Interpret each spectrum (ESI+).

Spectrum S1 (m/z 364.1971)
w <5%: 83.049 [C5H7O+],197.091,288.205,301.145,308.679,311.150,324.193,347.150
m 5-20%: 183.102 [C10H15O3+ loss of C6H15NO5],329.161 [C16H25O7+ loss of H2O + NH3]
s 20-50%: 101.060 [C5H9O2+],111.044 [C6H7O2+],147.065 [C6H11O4+]
vs >50%: 129.055 [C6H9O3+],201.112 [C10H17O4+ loss of C6H13NO4]
Result: C16H30NO8+; most likely C16H26O8 as [M+NH4]+. No structure assigned. Class: Carboxylic acids and derivatives. It comes off at 1.4 min.
Ranked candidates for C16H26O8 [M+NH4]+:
- 6-[4-(5-carboxypentanoyloxy)butoxy]-6-oxohexanoic acid, O=C(O)CCCCC(=O)OCCCCOC(=O)CCCCC(=O)O, p=0.61
- 6-[3-(5-carboxypentanoyloxy)butoxy]-6-oxohexanoic acid, CC(CCOC(=O)CCCCC(=O)O)OC(=O)CCCCC(=O)O, p=0.15
- none of these, p=0.24

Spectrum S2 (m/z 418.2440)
w <5%: 83.049 [C5H7O+],311.149,347.170,383.207
m 5-20%: 255.159 [C14H23O4+ loss of C6H13NO4],329.160 [C16H25O7+ loss of C4H11NO]
s 20-50%: 101.060 [C5H9O2+],147.065 [C6H11O4+],183.102 [C10H15O3+],401.217 [C20H33O8+ loss of NH3]
vs >50%: 111.044 [C6H7O2+],129.055 [C6H9O3+],201.112 [C10H17O4+]
Result: Ion formula C20H36NO8+; adduct and structure open. It comes off at 1.4 min.

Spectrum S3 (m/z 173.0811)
w <5%: 90.903,107.950,109.065 [C7H9O+ loss of CH2O2 + H2O],130.966,132.004,137.060 [C8H9O2+ loss of 2 H2O]
m 5-20%: 81.034 [C5H5O+ loss of C3H8O3],81.070 [C6H9+ loss of C2H4O4],83.049 [C5H7O+ loss of C3H6O3],85.065 [C5H9O+ loss of C3H4O3],90.948,95.049 [C6H7O+ loss of C2H6O3],95.086 [C7H11+ loss of CH2O4],99.044 [C5H7O2+ loss of C3H6O2],100.112,109.101,113.024 [C5H5O3+ loss of C3H8O],113.060 [C6H9O2+ loss of C2H4O2],122.019,127.076 [C7H11O2+ loss of CH2O2],128.144,128.951,131.086,131.930,145.065,145.102,146.962,149.940,149.961,150.014,167.972
s 20-50%: 101.060 [C5H9O2+ loss of C3H4O2],129.055 [C6H9O3+ loss of C2H4O]
vs >50%: 111.044 [C6H7O2+ loss of C2H6O2],155.071 [C8H11O3+ loss of H2O],173.081 [precursor]
Result: Ion formula C8H13O4+; adduct and structure open. May be an in-source fragment. It comes off at 1.5 min.

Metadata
Mass spectrometer: Q Exactive
Study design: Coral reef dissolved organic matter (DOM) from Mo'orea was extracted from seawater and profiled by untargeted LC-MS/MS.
Method: Q Exactive LC-MS/MS, PPL extract
Run type: blank
Dataset: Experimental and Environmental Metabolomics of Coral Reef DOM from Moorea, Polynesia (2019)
